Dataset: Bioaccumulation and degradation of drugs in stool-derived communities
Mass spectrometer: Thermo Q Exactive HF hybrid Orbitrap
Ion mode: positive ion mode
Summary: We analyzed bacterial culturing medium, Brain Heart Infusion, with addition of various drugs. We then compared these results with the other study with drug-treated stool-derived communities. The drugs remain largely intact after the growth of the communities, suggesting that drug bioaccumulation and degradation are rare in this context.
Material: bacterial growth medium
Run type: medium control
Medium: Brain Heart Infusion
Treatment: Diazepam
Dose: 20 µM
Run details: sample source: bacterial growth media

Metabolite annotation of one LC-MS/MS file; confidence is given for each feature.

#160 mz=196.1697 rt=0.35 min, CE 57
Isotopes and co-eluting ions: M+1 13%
Abundant (over 20%): 196.1697 [precursor] | Less abundant (5 to 20%): 67.0548 [C5H7+], 81.0703 [C6H9+] | Low abundance (up to 5%): 53.0391 [C4H5+], 55.0185 [C3H3O+], 55.0548 [C4H7+], 56.0501 [C3H6N+], 57.0704 [C4H9+], 65.0389 [C5H5+], 69.0704 [C5H9+], 70.0656 [C4H8N+], 79.0547 [C6H7+], 83.0858 [C6H11+], 84.0448 [C4H6NO+], 84.0811 [C5H10N+], 91.0545 [C7H7+], 93.0702 [C7H9+], 95.0859 [C7H11+], 98.0967 [C6H12N+ (loss of C6H10O)], 161.1325 [C12H17+ (loss of H2O + NH3)], 178.1599 [C12H20N+ (loss of H2O)]
What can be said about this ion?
Ion C12H22NO+, likely [M+H]+ of C12H21NO; structure open.
Ranked candidates for C12H21NO [M+H]+: 5-[(E)-oct-1-enyl]pyrrolidin-2-one, CCCCCCC=CC1CCC(=O)N1 (17%) | something else (83%)

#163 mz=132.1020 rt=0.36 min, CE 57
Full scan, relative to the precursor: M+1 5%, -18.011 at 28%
Abundant (over 20%): 86.0969 [C5H12N+ (loss of CH2O2)] | Less abundant (5 to 20%): 69.0704 [C5H9+ (loss of CH5NO2)], 90.9037 | Low abundance (up to 5%): 75.0294, 79.0116, 88.0764, 110.9177, 132.1028 [precursor]
Identity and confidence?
Ion C6H14NO2+, likely [M+H]+ of C6H13NO2; structure open. Likely class: Carboxylic acids and derivatives.
Ranked candidates for C6H13NO2 [M+H]+: Norleucine, CCCCC(N)C(=O)O (30%) | Leucine, CC(C)CC(N)C(=O)O (11%) | something else (59%)

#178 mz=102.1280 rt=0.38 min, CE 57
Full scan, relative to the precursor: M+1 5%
Abundant (over 20%): 60.0814 [C3H10N+ (loss of C3H6)], 102.1281 [precursor] | Less abundant (5 to 20%): 58.0657 [C3H8N+ (loss of C3H8)], 74.0968 [C4H12N+ (loss of C2H4)] | Low abundance (up to 5%): 54.0287, 56.0500, 57.0704 [C4H9+ (loss of C2H7N)], 63.9135, 67.0545, 72.0447, 72.0813 [C4H10N+ (loss of C2H6)], 74.0607, 85.0652, 99.9418
Best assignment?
The ion is C6H16N+.

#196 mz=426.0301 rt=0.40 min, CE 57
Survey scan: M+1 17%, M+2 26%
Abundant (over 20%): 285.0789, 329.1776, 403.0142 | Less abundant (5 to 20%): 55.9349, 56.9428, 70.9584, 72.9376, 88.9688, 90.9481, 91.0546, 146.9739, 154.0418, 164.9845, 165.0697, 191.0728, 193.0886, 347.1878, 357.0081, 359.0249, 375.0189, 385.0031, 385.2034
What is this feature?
Unknown.

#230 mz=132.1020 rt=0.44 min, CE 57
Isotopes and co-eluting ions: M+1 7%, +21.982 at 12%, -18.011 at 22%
Abundant (over 20%): 86.0968 [C5H12N+ (loss of CH2O2)] | Less abundant (5 to 20%): 69.0703 [C5H9+ (loss of CH5NO2)] | Low abundance (up to 5%): 79.0127, 90.9037, 132.1022 [precursor]
Best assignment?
Ion C6H14NO2+, likely [M+H]+ of C6H13NO2; structure open.
Ranked candidates for C6H13NO2 [M+H]+: Norleucine, CCCCC(N)C(=O)O (30%) | Leucine, CC(C)CC(N)C(=O)O (9%) | something else (61%)

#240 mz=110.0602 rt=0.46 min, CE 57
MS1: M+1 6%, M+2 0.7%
Abundant (over 20%): 110.0603 [precursor] | Less abundant (5 to 20%): 67.0422, 82.0655 [C5H8N+ (loss of CO)] | Low abundance (up to 5%): 53.0392 [C4H5+ (loss of C2H3NO)], 55.0548 [C4H7+ (loss of C2HNO)], 65.0391 [C5H5+ (loss of CH3NO)], 80.0499 [C5H6N+ (loss of CH2O)], 87.0044, 92.0497 [C6H6N+ (loss of H2O)]
Best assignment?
The ion is C6H8NO+. Likely class: Pyridines and derivatives. Possibly formed in the source.

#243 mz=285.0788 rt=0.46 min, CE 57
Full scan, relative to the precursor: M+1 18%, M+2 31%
Abundant (over 20%): 285.0789 [precursor] | Less abundant (5 to 20%): 91.0547 [C7H7+], 154.0418 [C8H9ClN+], 193.0889 [C14H11N+•], 222.1151 [C15H14N2+•], 228.0575 [C14H11ClN+ (loss of C2H3NO)], 257.0844 [C15H14ClN2+ (loss of CO)] | Low abundance (up to 5%): 89.0390 [C7H5+], 90.0464 [C7H6+•], 105.0336 [C7H5O+], 117.0574 [C8H7N+•], 118.0655 [C8H8N+], 125.0155 [C7H6Cl+], 143.0605 [C9H7N2+], 165.0701 [C13H9+], 179.0370 [C9H8ClN2+], 180.0810 [C13H10N+], 182.0362 [C9H9ClNO+], 192.0813 [C14H10N+ (loss of C2H4ClNO)], 206.0839 [C14H10N2+•], 241.0532 [C14H10ClN2+ (loss of C2H4O)], 255.0686 [C15H12ClN2+ (loss of CH2O)]
What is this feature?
The ion is C16H14ClN2O+. Likely class: Benzodiazepines.

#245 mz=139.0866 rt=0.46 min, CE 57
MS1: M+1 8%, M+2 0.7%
Abundant (over 20%): 109.0763 [C6H9N2+ (loss of CH2O)], 121.0762 [C7H9N2+ (loss of H2O)], 139.0866 [precursor] | Less abundant (5 to 20%): 66.0343 [C4H4N+ (loss of C3H7NO)], 80.0500 [C5H6N+ (loss of C2H5NO)], 94.0655 [C6H8N+ (loss of CH3NO)], 96.0686, 108.0684 [C6H8N2+•], 111.0555 [C5H7N2O+ (loss of C2H4)] | Low abundance (up to 5%): 52.0190, 53.0392, 54.0347, 56.0501, 56.9429, 68.0502, 72.9379, 82.0656, 95.0609, 107.0606, 110.0843, 111.0918, 113.9638
Identity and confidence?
Ion C7H11N2O+, likely [M+H]+ of C7H10N2O; structure open.

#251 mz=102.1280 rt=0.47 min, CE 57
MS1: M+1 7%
Abundant (over 20%): 60.0814 [C3H10N+ (loss of C3H6)], 102.1281 [precursor] | Less abundant (5 to 20%): 58.0657 [C3H8N+ (loss of C3H8)], 74.0970 [C4H12N+ (loss of C2H4)] | Low abundance (up to 5%): 56.0500, 57.0704 [C4H9+ (loss of C2H7N)], 60.0448, 72.0449, 72.0811, 84.0815, 85.0653
Which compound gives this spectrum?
The ion is C6H16N+.

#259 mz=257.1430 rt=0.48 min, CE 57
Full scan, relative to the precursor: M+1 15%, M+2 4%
Abundant (over 20%): 102.0124, 145.0180, 257.1434 [precursor] | Less abundant (5 to 20%): 57.0705 [C4H9+], 59.9908 [CH2NS+], 85.9700 [C2NOS+], 86.0353, 102.9964 [C2H3N2OS+] | Low abundance (up to 5%): 69.0089 [C2HN2O+], 70.0655, 71.0860 [C5H11+], 84.9860 [C2HN2S+], 86.0970, 98.0969, 112.1121, 144.1018, 158.1180
Which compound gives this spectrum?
Ion C11H21N4OS+, likely [M+H]+ of C11H20N4OS; structure open.
Ranked candidates for C11H20N4OS [M+H]+: CCCCCCCCSc1nc(N)[nH]c(=O)n1 (in silico) (10%) | CCCCCCCCOc1nc(=S)nc(N)[nH]1 (in silico) (4%) | something else (86%)

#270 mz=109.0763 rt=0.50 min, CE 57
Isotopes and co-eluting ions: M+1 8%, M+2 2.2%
Abundant (over 20%): 109.0764 [precursor] | Less abundant (5 to 20%): 82.0656 [C5H8N+ (loss of HCN)] | Low abundance (up to 5%): 54.0344 [C3H4N+ (loss of C3H5N)], 55.0548 [C4H7+ (loss of C2H2N2)], 56.0500 [C3H6N+ (loss of C3H3N)], 65.0387 [C5H5+ (loss of CH4N2)], 67.0420, 68.0501 [C4H6N+ (loss of C2H3N)], 86.0069, 101.8717
Annotation?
The ion is C6H9N2+.

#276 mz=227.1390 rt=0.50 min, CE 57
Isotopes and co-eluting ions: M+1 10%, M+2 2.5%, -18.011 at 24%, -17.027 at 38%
Abundant (over 20%): 54.0344 [C3H4N+], 55.0548 [C4H7+], 82.0656 [C5H8N+], 153.1386 [C9H17N2+ (loss of C2H2O3)], 181.1335 [C10H17N2O+ (loss of CH2O2)], 227.1389 [precursor] | Less abundant (5 to 20%): 72.0813 [C4H10N+], 124.1122 [C8H14N+], 128.0708 [C6H10NO2+ (loss of C5H9NO)], 139.0868 [C7H11N2O+ (loss of C4H8O2)], 163.1231 [C10H15N2+ (loss of CH2O2 + H2O)], 209.1286 [C11H17N2O2+ (loss of H2O)] | Low abundance (up to 5%): 67.0421, 68.0499, 69.0702, 70.0657 [C4H8N+], 86.0602, 86.0968 [C5H12N+], 100.0759 [C5H10NO+], 109.0761, 125.0711 [C6H9N2O+], 149.0712
What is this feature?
Ion C11H19N2O3+, likely [M+H]+ of C11H18N2O3; structure open.
Ranked candidates for C11H18N2O3 [M+H]+: CC(C)C(NC(=O)C1=NCCCC1)C(=O)O (in silico) (17%) | something else (83%)

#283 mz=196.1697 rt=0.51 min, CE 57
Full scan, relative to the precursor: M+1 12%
Abundant (over 20%): 196.1697 [precursor] | Less abundant (5 to 20%): 67.0548 [C5H7+] | Low abundance (up to 5%): 55.0185 [C3H3O+], 55.0548 [C4H7+], 56.0499 [C3H6N+], 69.0704 [C5H9+], 70.0657 [C4H8N+], 71.0689, 79.0547 [C6H7+], 81.0704 [C6H9+], 83.0858 [C6H11+], 84.0449 [C4H6NO+], 84.0810 [C5H10N+], 91.0548 [C7H7+], 93.0700 [C7H9+], 95.0493 [C6H7O+], 95.0860 [C7H11+], 97.0649 [C6H9O+ (loss of C6H13N)], 98.0603 [C5H8NO+ (loss of C7H14)], 150.0909, 150.1109, 178.0863
Identity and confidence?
Ion C12H22NO+, likely [M+H]+ of C12H21NO; structure open.
Ranked candidates for C12H21NO [M+H]+: 5-[(E)-oct-1-enyl]pyrrolidin-2-one, CCCCCCC=CC1CCC(=O)N1 (16%) | something else (84%)

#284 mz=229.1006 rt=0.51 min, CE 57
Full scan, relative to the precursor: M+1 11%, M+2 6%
Abundant (over 20%): 70.0657 [C4H8N+], 125.0711 [C6H9N2O+], 181.0972 [C9H13N2O2+ (loss of CH4S)], 229.1006 [precursor] | Less abundant (5 to 20%): 84.0449 [C4H6NO+], 153.1023 [C8H13N2O+ (loss of C2H4OS)] | Low abundance (up to 5%): 56.0501, 61.0112, 74.0605, 98.0604, 102.0552, 104.0528, 153.0661
Annotation?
The ion is C10H17N2O2S+.

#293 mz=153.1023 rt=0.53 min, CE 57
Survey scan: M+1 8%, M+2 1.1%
Abundant (over 20%): 123.0918 [C7H11N2+ (loss of CH2O)], 135.0917 [C8H11N2+ (loss of H2O)], 153.1022 [precursor] | Less abundant (5 to 20%): 66.0344 [C4H4N+ (loss of C4H9NO)], 80.0500 [C5H6N+ (loss of C3H7NO)], 107.0607 [C6H7N2+ (loss of C2H6O)], 109.0763 [C6H9N2+ (loss of C2H4O)], 122.0840, 125.0710 [C6H9N2O+ (loss of C2H4)] | Low abundance (up to 5%): 53.0392, 67.0549, 82.0657, 83.0496, 83.0691, 84.0530, 94.0655, 108.0684, 110.0604, 110.0840, 111.0638, 120.0685, 121.0759
Which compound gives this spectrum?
The ion is C8H13N2O+. Likely class: Diazines.

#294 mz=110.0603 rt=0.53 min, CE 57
Abundant (over 20%): 110.0603 [precursor] | Less abundant (5 to 20%): 67.0422, 82.0656 [C5H8N+ (loss of CO)] | Low abundance (up to 5%): 55.0548 [C4H7+ (loss of C2HNO)], 65.0391 [C5H5+ (loss of CH3NO)], 72.9375, 80.0499 [C5H6N+ (loss of CH2O)], 81.0575, 87.0044, 92.0501 [C6H6N+ (loss of H2O)]
Identity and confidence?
Ion C6H8NO+, likely [M+H]+ of C6H7NO; structure open.
Ranked candidates for C6H7NO [M+H]+: 3-Hydroxy-2-methylpyridine, Cc1ncccc1O (28%) | 6-Methyl-3-hydroxypyridine, Cc1ccc(O)cn1 (4%) | something else (68%)

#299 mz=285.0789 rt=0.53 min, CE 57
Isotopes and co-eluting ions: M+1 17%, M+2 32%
Abundant (over 20%): 285.0789 [precursor] | Less abundant (5 to 20%): 70.0656 [C4H8N+], 91.0546 [C7H7+], 116.0708, 130.0655 [C9H8N+], 154.0418 [C8H9ClN+], 193.0886 [C14H11N+•], 222.1153 [C15H14N2+•], 228.0577 [C14H11ClN+ (loss of C2H3NO)], 257.0839 [C15H14ClN2+ (loss of CO)] | Low abundance (up to 5%): 72.0813, 89.0389 [C7H5+], 117.0574 [C8H7N+•], 118.0652 [C8H8N+], 125.0155 [C7H6Cl+], 131.0688, 143.0603 [C9H7N2+], 165.0702 [C13H9+], 182.0371 [C9H9ClNO+], 192.0810 [C14H10N+ (loss of C2H4ClNO)], 206.0835 [C14H10N2+•], 241.0523
Identity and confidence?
Ion C16H14ClN2O+, likely [M+H]+ of C16H13ClN2O; structure open.
Ranked candidates for C16H13ClN2O [M+H]+: O=CN1CCN=C(c2ccccc2)c2cc(Cl)ccc21 (9%) | CN1N=C(c2ccccc2)c2cc(Cl)ccc2CC1=O (4%) | 7-chloro-1-methyl-5-phenyl-2H-1,4-benzodiazepin-3-one, CN1CC(=O)N=C(c2ccccc2)c2cc(Cl)ccc21 (3%) | something else (84%)

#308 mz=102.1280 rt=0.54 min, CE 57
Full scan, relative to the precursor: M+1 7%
Abundant (over 20%): 60.0814 [C3H10N+ (loss of C3H6)], 102.1280 [precursor] | Less abundant (5 to 20%): 56.0500, 58.0657 [C3H8N+ (loss of C3H8)], 60.0450, 74.0970 [C4H12N+ (loss of C2H4)] | Low abundance (up to 5%): 57.0705 [C4H9+ (loss of C2H7N)], 71.0116, 72.0449, 72.0812 [C4H10N+ (loss of C2H6)], 74.0242, 84.0814, 85.0650
Best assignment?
The ion is C6H16N+. Likely class: Organonitrogen compounds.

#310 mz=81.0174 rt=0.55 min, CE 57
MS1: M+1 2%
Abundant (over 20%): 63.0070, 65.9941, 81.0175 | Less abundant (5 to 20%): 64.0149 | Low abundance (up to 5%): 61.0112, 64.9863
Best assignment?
Unassigned.

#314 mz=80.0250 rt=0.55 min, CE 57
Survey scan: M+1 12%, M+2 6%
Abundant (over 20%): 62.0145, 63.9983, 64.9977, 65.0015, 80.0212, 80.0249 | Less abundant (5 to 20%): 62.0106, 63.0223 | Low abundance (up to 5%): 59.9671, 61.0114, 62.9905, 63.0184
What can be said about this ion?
No confident match or formula.

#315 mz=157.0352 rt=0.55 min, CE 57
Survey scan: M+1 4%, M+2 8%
Abundant (over 20%): 63.9983, 79.0217 [C2H7OS+ (loss of C2H6OS)] | Less abundant (5 to 20%): 61.0112 [C2H5S+ (loss of C2H8O2S)] | Low abundance (up to 5%): 62.0189, 62.9905
Identity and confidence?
The ion is C4H13O2S2+.

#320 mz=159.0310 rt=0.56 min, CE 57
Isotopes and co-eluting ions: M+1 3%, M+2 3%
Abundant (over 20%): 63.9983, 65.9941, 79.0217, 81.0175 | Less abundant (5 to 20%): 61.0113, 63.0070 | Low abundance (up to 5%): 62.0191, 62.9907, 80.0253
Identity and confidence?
Unassigned.

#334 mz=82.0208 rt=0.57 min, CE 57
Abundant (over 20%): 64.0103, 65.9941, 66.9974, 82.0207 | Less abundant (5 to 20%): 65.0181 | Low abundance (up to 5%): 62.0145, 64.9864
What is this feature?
Not annotated.

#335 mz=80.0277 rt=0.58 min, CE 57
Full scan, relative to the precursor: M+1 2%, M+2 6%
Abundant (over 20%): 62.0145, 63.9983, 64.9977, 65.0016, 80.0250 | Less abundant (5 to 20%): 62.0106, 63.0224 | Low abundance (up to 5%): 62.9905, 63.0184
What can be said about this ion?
Not annotated.

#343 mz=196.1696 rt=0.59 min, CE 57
Abundant (over 20%): 196.1696 [precursor] | Less abundant (5 to 20%): 67.0548 [C5H7+], 81.0703 [C6H9+] | Low abundance (up to 5%): 53.0392 [C4H5+], 55.0183 [C3H3O+], 55.0548 [C4H7+], 56.0500 [C3H6N+], 69.0703 [C5H9+], 70.0656 [C4H8N+], 79.0547 [C6H7+], 83.0860 [C6H11+], 84.0448 [C4H6NO+], 84.0812 [C5H10N+], 91.0545 [C7H7+], 93.0702 [C7H9+], 95.0859 [C7H11+], 97.0648 [C6H9O+ (loss of C6H13N)], 98.0604 [C5H8NO+ (loss of C7H14)], 119.0854 [C9H11+ (loss of C3H11NO)], 133.1014 [C10H13+ (loss of C2H9NO)], 149.1327 [C11H17+ (loss of CH5NO)], 178.1583
What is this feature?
Ion C12H22NO+, likely [M+H]+ of C12H21NO; structure open.
Ranked candidates for C12H21NO [M+H]+: 5-[(E)-oct-1-enyl]pyrrolidin-2-one, CCCCCCC=CC1CCC(=O)N1 (16%) | something else (84%)
